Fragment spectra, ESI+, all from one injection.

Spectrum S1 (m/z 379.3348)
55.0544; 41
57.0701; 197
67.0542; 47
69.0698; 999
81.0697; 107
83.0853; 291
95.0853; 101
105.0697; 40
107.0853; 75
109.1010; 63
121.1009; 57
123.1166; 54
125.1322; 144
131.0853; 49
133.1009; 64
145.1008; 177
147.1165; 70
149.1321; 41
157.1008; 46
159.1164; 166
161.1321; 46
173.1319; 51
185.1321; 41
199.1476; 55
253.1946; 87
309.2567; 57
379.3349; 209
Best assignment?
Ion formula C28H43+; adduct and structure open. Likely class: Steroids and steroid derivatives. Elutes at 501 s.
Ranked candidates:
  Ergosterol, CC(C)C(C)C=CC(C)C1CCC2C3=CC=C4CC(O)CCC4(C)C3CCC21C as [M+H-H2O]+, p=0.26
  CC(C)C(C)C=CC(C)C1CCC2C3C(O)C=C4CC(O)CCC4(C)C3CCC12C as [M+H-2H2O]+, p=0.08
  CC1=C(C=CC2=CCCC3(C)C2CCC3C(C)C=CC(C)C(C)C)CC(O)CC1 as [M+H-H2O]+, p=0.04
  ergosta-7,22-diene-3beta,6beta-diol, CC(C)C(C)C=CC(C)C1CCC2C3=CC(O)C4CC(O)CCC4(C)C3CCC21C as [M+H-2H2O]+, p=0.03
  not listed, p=0.59
Fragment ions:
  m/z 379.3349 C28H43+ (precursor)
  m/z 309.2567 C23H33+
  m/z 253.1946 C19H25+
  m/z 199.1476 C15H19+
  m/z 185.1321 C14H17+
  m/z 173.1319 C13H17+
  m/z 161.1321 C12H17+
  m/z 159.1164 C12H15+
  m/z 157.1008 C12H13+
  m/z 149.1321 C11H17+
  m/z 147.1165 C11H15+
  m/z 145.1008 C11H13+
  m/z 133.1009 C10H13+
  m/z 131.0853 C10H11+
  m/z 125.1322 C9H17+
  m/z 123.1166 C9H15+
  m/z 121.1009 C9H13+
  m/z 109.1010 C8H13+
  m/z 107.0853 C8H11+
  m/z 105.0697 C8H9+
  m/z 95.0853 C7H11+
  m/z 83.0853 C6H11+
  m/z 81.0697 C6H9+
  m/z 69.0698 C5H9+
  m/z 67.0542 C5H7+
  m/z 57.0701 C4H9+
  m/z 55.0544 C4H7+

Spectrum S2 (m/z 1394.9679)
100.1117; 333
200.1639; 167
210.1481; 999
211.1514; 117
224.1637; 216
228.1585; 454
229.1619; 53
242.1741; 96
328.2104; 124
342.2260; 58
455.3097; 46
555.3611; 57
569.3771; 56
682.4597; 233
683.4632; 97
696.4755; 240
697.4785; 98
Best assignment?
No annotation. Elutes at 503 s.

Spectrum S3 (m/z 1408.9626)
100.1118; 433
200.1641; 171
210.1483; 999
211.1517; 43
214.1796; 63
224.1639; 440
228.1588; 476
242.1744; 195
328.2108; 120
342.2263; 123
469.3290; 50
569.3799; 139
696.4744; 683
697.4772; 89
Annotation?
Unassigned. Elutes at 507 s.

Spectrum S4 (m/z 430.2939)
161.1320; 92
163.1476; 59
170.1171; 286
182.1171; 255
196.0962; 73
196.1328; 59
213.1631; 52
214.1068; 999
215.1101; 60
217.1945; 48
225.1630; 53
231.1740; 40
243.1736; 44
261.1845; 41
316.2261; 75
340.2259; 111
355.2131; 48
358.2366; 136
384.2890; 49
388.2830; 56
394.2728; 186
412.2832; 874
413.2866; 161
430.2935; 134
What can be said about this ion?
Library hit: CCC(C)c1c(O)c(C(=O)C2C3C(C)CC(C)CC3C=CC2C2(C)OC2C)c(O)n1C; C26H39NO4; [M+H]+. Elutes at 505 s.
Fragment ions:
  m/z 430.2935 C26H40NO4+ (precursor)
  m/z 412.2832 C26H38NO3+
  m/z 394.2728 C26H36NO2+
  m/z 388.2830 C24H38NO3+
  m/z 384.2890 C25H38NO2+
  m/z 358.2366 C22H32NO3+
  m/z 340.2259 C22H30NO2+
  m/z 316.2261 C20H30NO2+
  m/z 261.1845 C17H25O2+
  m/z 243.1736 C17H23O+
  m/z 231.1740 C16H23O+
  m/z 225.1630 C17H21+
  m/z 217.1945 C16H25+
  m/z 214.1068 C10H16NO4+
  m/z 213.1631 C16H21+
  m/z 196.1328 C11H18NO2+
  m/z 196.0962 C10H14NO3+
  m/z 182.1171 C10H16NO2+
  m/z 170.1171 C9H16NO2+
  m/z 163.1476 C12H19+
  m/z 161.1320 C12H17+

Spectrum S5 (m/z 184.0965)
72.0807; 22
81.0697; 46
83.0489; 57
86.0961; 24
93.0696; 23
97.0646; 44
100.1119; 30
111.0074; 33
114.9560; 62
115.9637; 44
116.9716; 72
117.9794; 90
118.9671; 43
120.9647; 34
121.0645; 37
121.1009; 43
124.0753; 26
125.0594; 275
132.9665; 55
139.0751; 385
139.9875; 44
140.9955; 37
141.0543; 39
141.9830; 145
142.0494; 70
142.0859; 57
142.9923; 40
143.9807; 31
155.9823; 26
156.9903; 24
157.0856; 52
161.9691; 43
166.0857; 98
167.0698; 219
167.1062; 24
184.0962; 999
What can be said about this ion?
Ion formula C9H14NO3+; adduct and structure open. Elutes at 504 s.
Ranked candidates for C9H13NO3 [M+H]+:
  3-Aipta, CC(=O)C1=C(O)C(C(C)C)NC1=O, p=0.10
  not listed, p=0.90
Fragment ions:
  m/z 184.0962 C9H14NO3+ (precursor)
  m/z 167.0698 C9H11O3+
  m/z 166.0857 C9H12NO2+
  m/z 157.0856 C8H13O3+
  m/z 142.0859 C7H12NO2+
  m/z 142.0494 C6H8NO3+
  m/z 141.0543 C7H9O3+
  m/z 139.0751 C8H11O2+
  m/z 125.0594 C7H9O2+
  m/z 124.0753 C7H10NO+
  m/z 121.0645 C8H9O+
  m/z 111.0074 C5H3O3+
  m/z 100.1119 C6H14N+
  m/z 97.0646 C6H9O+
  m/z 93.0696 C7H9+
  m/z 86.0961 C5H12N+
  m/z 83.0489 C5H7O+
  m/z 81.0697 C6H9+
  m/z 72.0807 C4H10N+

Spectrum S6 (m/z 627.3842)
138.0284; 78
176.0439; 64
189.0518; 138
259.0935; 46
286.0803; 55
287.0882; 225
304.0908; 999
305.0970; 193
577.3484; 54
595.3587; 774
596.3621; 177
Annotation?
Unknown. Elutes at 510 s.

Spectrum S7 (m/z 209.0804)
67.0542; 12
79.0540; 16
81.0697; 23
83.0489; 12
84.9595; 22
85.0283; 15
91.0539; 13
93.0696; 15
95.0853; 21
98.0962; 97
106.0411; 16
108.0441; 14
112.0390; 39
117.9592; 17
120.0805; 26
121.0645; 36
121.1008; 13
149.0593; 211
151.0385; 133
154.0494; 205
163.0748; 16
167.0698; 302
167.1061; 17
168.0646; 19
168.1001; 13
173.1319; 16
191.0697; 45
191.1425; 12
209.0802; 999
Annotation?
Ion formula C11H13O4+; adduct and structure open. Elutes at 511 s.
Fragment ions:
  m/z 209.0802 C11H13O4+ (precursor)
  m/z 191.0697 C11H11O3+
  m/z 167.0698 C9H11O3+
  m/z 163.0748 C10H11O2+
  m/z 151.0385 C8H7O3+
  m/z 149.0593 C9H9O2+
  m/z 121.1008 C9H13+
  m/z 121.0645 C8H9O+
  m/z 95.0853 C7H11+
  m/z 93.0696 C7H9+
  m/z 91.0539 C7H7+
  m/z 85.0283 C4H5O2+
  m/z 83.0489 C5H7O+
  m/z 81.0697 C6H9+
  m/z 79.0540 C6H7+
  m/z 67.0542 C5H7+

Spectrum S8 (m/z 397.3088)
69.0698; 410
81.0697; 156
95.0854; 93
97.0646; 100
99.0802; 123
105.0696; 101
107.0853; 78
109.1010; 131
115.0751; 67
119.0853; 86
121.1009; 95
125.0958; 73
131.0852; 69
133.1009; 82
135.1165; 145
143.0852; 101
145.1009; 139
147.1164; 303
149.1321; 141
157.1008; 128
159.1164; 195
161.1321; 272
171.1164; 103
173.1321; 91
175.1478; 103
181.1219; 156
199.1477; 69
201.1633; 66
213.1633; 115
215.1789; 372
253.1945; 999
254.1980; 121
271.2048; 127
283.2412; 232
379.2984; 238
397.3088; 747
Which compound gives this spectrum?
Ion formula C27H41O2+; adduct and structure open. Elutes at 505 s.
Fragment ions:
  m/z 397.3088 C27H41O2+ (precursor)
  m/z 379.2984 C27H39O+
  m/z 283.2412 C21H31+
  m/z 271.2048 C19H27O+
  m/z 253.1945 C19H25+
  m/z 215.1789 C16H23+
  m/z 213.1633 C16H21+
  m/z 201.1633 C15H21+
  m/z 199.1477 C15H19+
  m/z 181.1219 C11H17O2+
  m/z 175.1478 C13H19+
  m/z 173.1321 C13H17+
  m/z 171.1164 C13H15+
  m/z 161.1321 C12H17+
  m/z 159.1164 C12H15+
  m/z 157.1008 C12H13+
  m/z 149.1321 C11H17+
  m/z 147.1164 C11H15+
  m/z 145.1009 C11H13+
  m/z 143.0852 C11H11+
  m/z 135.1165 C10H15+
  m/z 133.1009 C10H13+
  m/z 131.0852 C10H11+
  m/z 125.0958 C8H13O+
  m/z 121.1009 C9H13+
  m/z 119.0853 C9H11+
  m/z 115.0751 C6H11O2+
  m/z 109.1010 C8H13+
  m/z 107.0853 C8H11+
  m/z 105.0696 C8H9+
  m/z 99.0802 C6H11O+
  m/z 97.0646 C6H9O+
  m/z 95.0854 C7H11+
  m/z 81.0697 C6H9+
  m/z 69.0698 C5H9+

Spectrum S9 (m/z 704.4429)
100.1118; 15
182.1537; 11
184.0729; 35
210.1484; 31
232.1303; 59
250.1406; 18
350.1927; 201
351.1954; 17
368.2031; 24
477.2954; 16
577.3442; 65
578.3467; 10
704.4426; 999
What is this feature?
C36H63N3O9, seen as [M+Na]+. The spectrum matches Enniatin A, CCC(C)C1C(=O)OC(C(C)C)C(=O)N(C)C(C(C)CC)C(=O)OC(C(C)C)C(=O)N(C)C(C(C)CC)C(=O)OC(C(C)C)C(=O)N1C (MSI level 2). A positional isomer or stereoisomer could give the same spectrum. Belongs to Organic acids and derivatives > Peptidomimetics. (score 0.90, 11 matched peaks). Elutes at 506 s.
Fragment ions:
  m/z 704.4426 C36H63N3NaO9+ (precursor)
  m/z 577.3442 C29H50N2NaO8+
  m/z 477.2954 C26H41N2O6+
  m/z 250.1406 C12H21NNaO3+
  m/z 232.1303 C12H19NNaO2+
  m/z 210.1484 C12H20NO2+
  m/z 182.1537 C11H20NO+
  m/z 100.1118 C6H14N+

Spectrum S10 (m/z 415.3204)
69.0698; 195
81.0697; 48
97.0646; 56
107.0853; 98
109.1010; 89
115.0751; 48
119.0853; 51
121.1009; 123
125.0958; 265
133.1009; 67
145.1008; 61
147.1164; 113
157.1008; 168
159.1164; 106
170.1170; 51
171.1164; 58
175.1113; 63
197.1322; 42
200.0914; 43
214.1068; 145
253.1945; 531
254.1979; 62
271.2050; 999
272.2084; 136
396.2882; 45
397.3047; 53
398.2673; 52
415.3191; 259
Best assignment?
[M+H]+ of C27H42O3. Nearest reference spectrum diosgenin, CC1CCC2(OC1)OC1CC3C4CC=C5CC(O)CCC5(C)C4CCC3(C)C1C2C; the fit is partial, so an isomer is as likely. (Lipids and lipid-like molecules / Prenol lipids). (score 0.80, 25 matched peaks). Elutes at 505 s.
Fragment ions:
  m/z 415.3191 C27H43O3+ (precursor)
  m/z 271.2050 C19H27O+
  m/z 253.1945 C19H25+
  m/z 197.1322 C15H17+
  m/z 175.1113 C12H15O+
  m/z 171.1164 C13H15+
  m/z 159.1164 C12H15+
  m/z 157.1008 C12H13+
  m/z 147.1164 C11H15+
  m/z 145.1008 C11H13+
  m/z 133.1009 C10H13+
  m/z 125.0958 C8H13O+
  m/z 121.1009 C9H13+
  m/z 119.0853 C9H11+
  m/z 115.0751 C6H11O2+
  m/z 109.1010 C8H13+
  m/z 107.0853 C8H11+

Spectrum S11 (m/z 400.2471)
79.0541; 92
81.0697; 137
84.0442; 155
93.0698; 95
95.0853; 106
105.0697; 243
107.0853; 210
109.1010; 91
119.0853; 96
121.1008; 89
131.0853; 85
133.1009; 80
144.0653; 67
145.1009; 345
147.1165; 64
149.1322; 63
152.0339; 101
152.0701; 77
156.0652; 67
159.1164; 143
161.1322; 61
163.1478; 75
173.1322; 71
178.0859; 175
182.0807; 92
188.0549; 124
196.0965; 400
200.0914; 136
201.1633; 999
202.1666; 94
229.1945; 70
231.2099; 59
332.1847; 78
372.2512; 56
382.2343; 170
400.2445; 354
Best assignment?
C24H33NO4, [M+H]+: Altersetin or an isomer (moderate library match). CC=CC=CC1C=CC2CC(C)CCC2C1(C)C(O)=C1C(=O)C(C(C)O)N=C1O Ambiguous: CC=CC=CC1C=CC2CC(C)CCC2C1(C)C(=O)c1c(O)[nH]c(C(C)O)c1O fits too. (Pyrrolines). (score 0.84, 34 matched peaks). Elutes at 509 s.
Fragment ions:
  m/z 400.2445 C24H34NO4+ (precursor)
  m/z 332.1847 C19H26NO4+
  m/z 201.1633 C15H21+
  m/z 196.0965 C10H14NO3+
  m/z 182.0807 C9H12NO3+
  m/z 178.0859 C10H12NO2+
  m/z 173.1322 C13H17+
  m/z 163.1478 C12H19+
  m/z 161.1322 C12H17+
  m/z 159.1164 C12H15+
  m/z 156.0652 C7H10NO3+
  m/z 152.0701 C8H10NO2+
  m/z 152.0339 C7H6NO3+
  m/z 147.1165 C11H15+
  m/z 145.1009 C11H13+
  m/z 133.1009 C10H13+
  m/z 131.0853 C10H11+
  m/z 121.1008 C9H13+
  m/z 119.0853 C9H11+
  m/z 109.1010 C8H13+
  m/z 107.0853 C8H11+
  m/z 105.0697 C8H9+
  m/z 95.0853 C7H11+
  m/z 93.0698 C7H9+
  m/z 84.0442 C4H6NO+
  m/z 81.0697 C6H9+
  m/z 79.0541 C6H7+

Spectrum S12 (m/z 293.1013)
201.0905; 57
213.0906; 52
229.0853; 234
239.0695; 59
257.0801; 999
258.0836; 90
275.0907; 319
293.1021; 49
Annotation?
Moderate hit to Altenuene, C1=C2c3cc(OC)cc(O)c3C(=O)OC2(C)CC(O)C1O; C15H16O6 as [M+H]+. The formula is firmer than the structure. Compound class: Benzopyrans. Elutes at 511 s.
Fragment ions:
  m/z 293.1021 C15H17O6+ (precursor)
  m/z 275.0907 C15H15O5+
  m/z 257.0801 C15H13O4+
  m/z 239.0695 C15H11O3+
  m/z 229.0853 C14H13O3+
  m/z 213.0906 C14H13O2+
  m/z 201.0905 C13H13O2+

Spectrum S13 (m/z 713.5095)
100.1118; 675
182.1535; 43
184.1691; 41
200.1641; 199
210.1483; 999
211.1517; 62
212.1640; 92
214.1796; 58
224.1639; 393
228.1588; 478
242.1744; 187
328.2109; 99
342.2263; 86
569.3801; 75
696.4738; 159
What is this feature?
Unassigned. Elutes at 510 s.

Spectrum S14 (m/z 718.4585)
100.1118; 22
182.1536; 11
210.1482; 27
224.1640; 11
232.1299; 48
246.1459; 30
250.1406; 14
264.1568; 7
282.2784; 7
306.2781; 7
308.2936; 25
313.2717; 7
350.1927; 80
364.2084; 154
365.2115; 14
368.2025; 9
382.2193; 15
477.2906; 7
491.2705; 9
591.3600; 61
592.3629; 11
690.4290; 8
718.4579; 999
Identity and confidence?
Level 3: related to the [M+Na]+ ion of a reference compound, CCC(C)C1C(=O)OC(C(C)C)C(=O)N(C)C(C(C)C)C(=O)OC(C(C)C)C(=O)N(C)C(C(C)C)C(=O)OC(CC(C)C)C(=O)N1C, with +C2H4 (+28.0313 Da). Ion C37H65N3NaO9+, neutral C37H65N3O9. The link is tentative. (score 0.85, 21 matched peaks). Elutes at 505 s.
Fragment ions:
  m/z 718.4579 C37H65N3NaO9+ (precursor)
  m/z 690.4290 C35H61N3NaO9+
  m/z 591.3600 C30H52N2NaO8+
  m/z 491.2705 C24H40N2NaO7+
  m/z 382.2193 C18H33NNaO6+
  m/z 264.1568 C13H23NNaO3+
  m/z 250.1406 C12H21NNaO3+
  m/z 246.1459 C13H21NNaO2+
  m/z 232.1299 C12H19NNaO2+
  m/z 224.1640 C13H22NO2+
  m/z 210.1482 C12H20NO2+
  m/z 182.1536 C11H20NO+
  m/z 100.1118 C6H14N+

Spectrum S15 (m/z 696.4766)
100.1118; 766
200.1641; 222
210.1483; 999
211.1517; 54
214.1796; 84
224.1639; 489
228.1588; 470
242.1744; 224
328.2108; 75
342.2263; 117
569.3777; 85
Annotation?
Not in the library, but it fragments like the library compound (CCC(C)C1C(=O)OC(C(C)C)C(=O)N(C)C(C(C)C)C(=O)OC(C(C)C)C(=O)N(C)C(C(C)C)C(=O)OC(CC(C)C)C(=O)N1C) offset by +28.0313 = +C2H4. Formula C37H65N3O9, [M+H]+. Elutes at 502 s.
Fragment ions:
  m/z 569.3777 C30H53N2O8+
  m/z 342.2263 C18H32NO5+
  m/z 328.2108 C17H30NO5+
  m/z 242.1744 C13H24NO3+
  m/z 228.1588 C12H22NO3+
  m/z 224.1639 C13H22NO2+
  m/z 214.1796 C12H24NO2+
  m/z 210.1483 C12H20NO2+
  m/z 200.1641 C11H22NO2+
  m/z 100.1118 C6H14N+

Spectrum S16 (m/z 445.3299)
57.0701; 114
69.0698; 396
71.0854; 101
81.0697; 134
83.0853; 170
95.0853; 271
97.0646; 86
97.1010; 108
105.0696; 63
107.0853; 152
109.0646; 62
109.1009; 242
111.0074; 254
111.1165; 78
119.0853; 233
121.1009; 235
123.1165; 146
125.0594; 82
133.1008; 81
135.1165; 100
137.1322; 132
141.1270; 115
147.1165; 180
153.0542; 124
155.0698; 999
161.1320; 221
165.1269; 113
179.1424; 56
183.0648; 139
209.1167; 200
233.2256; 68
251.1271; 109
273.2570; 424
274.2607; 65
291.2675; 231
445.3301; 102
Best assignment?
Ion formula C28H45O4+; adduct and structure open. Likely class: Prenol lipids. Elutes at 503 s.
Fragment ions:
  m/z 445.3301 C28H45O4+ (precursor)
  m/z 291.2675 C20H35O+
  m/z 273.2570 C20H33+
  m/z 251.1271 C14H19O4+
  m/z 233.2256 C17H29+
  m/z 209.1167 C12H17O3+
  m/z 183.0648 C9H11O4+
  m/z 179.1424 C12H19O+
  m/z 165.1269 C11H17O+
  m/z 161.1320 C12H17+
  m/z 155.0698 C8H11O3+
  m/z 153.0542 C8H9O3+
  m/z 147.1165 C11H15+
  m/z 141.1270 C9H17O+
  m/z 137.1322 C10H17+
  m/z 135.1165 C10H15+
  m/z 133.1008 C10H13+
  m/z 125.0594 C7H9O2+
  m/z 123.1165 C9H15+
  m/z 121.1009 C9H13+
  m/z 119.0853 C9H11+
  m/z 111.1165 C8H15+
  m/z 111.0074 C5H3O3+
  m/z 109.1009 C8H13+
  m/z 109.0646 C7H9O+
  m/z 107.0853 C8H11+
  m/z 105.0696 C8H9+
  m/z 97.1010 C7H13+
  m/z 97.0646 C6H9O+
  m/z 95.0853 C7H11+
  m/z 83.0853 C6H11+
  m/z 81.0697 C6H9+
  m/z 71.0854 C5H11+
  m/z 69.0698 C5H9+
  m/z 57.0701 C4H9+

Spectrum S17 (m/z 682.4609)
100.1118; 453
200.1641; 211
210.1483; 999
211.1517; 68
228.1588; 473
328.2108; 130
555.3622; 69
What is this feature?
Neutral formula C36H63N3O9 ([M+H]+); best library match Enniatin A, SMILES CCC(C)C1C(=O)OC(C(C)C)C(=O)N(C)C(C(C)CC)C(=O)OC(C(C)C)C(=O)N(C)C(C(C)CC)C(=O)OC(C(C)C)C(=O)N1C. Regioisomers cannot be ruled out by MS2. Compound class: Organic acids and derivatives > Peptidomimetics. Elutes at 505 s.
Fragment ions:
  m/z 555.3622 C29H51N2O8+
  m/z 328.2108 C17H30NO5+
  m/z 228.1588 C12H22NO3+
  m/z 210.1483 C12H20NO2+
  m/z 200.1641 C11H22NO2+
  m/z 100.1118 C6H14N+

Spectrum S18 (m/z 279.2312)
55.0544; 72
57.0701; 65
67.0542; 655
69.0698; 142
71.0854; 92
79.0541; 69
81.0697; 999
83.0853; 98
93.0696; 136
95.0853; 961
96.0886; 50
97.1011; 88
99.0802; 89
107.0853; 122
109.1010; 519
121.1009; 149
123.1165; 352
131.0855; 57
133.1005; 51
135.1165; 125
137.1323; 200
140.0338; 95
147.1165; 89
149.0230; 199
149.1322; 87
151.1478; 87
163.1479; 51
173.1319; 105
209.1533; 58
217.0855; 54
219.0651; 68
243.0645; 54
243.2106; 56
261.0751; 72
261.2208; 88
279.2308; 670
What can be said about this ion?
Ion formula C18H31O2+; adduct and structure open. Elutes at 502 s.
Fragment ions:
  m/z 279.2308 C18H31O2+ (precursor)
  m/z 261.2208 C18H29O+
  m/z 243.2106 C18H27+
  m/z 209.1533 C13H21O2+
  m/z 163.1479 C12H19+
  m/z 151.1478 C11H19+
  m/z 149.1322 C11H17+
  m/z 147.1165 C11H15+
  m/z 137.1323 C10H17+
  m/z 135.1165 C10H15+
  m/z 133.1005 C10H13+
  m/z 131.0855 C10H11+
  m/z 123.1165 C9H15+
  m/z 121.1009 C9H13+
  m/z 109.1010 C8H13+
  m/z 107.0853 C8H11+
  m/z 99.0802 C6H11O+
  m/z 97.1011 C7H13+
  m/z 95.0853 C7H11+
  m/z 93.0696 C7H9+
  m/z 83.0853 C6H11+
  m/z 81.0697 C6H9+
  m/z 79.0541 C6H7+
  m/z 71.0854 C5H11+
  m/z 69.0698 C5H9+
  m/z 67.0542 C5H7+
  m/z 57.0701 C4H9+
  m/z 55.0544 C4H7+

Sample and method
Organism or sample type: Alternaria
Acquired on: Q Exactive
This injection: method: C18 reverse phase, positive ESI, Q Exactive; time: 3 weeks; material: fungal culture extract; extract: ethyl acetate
Study: Chemical and Genetic Fungal Diversity
Accession: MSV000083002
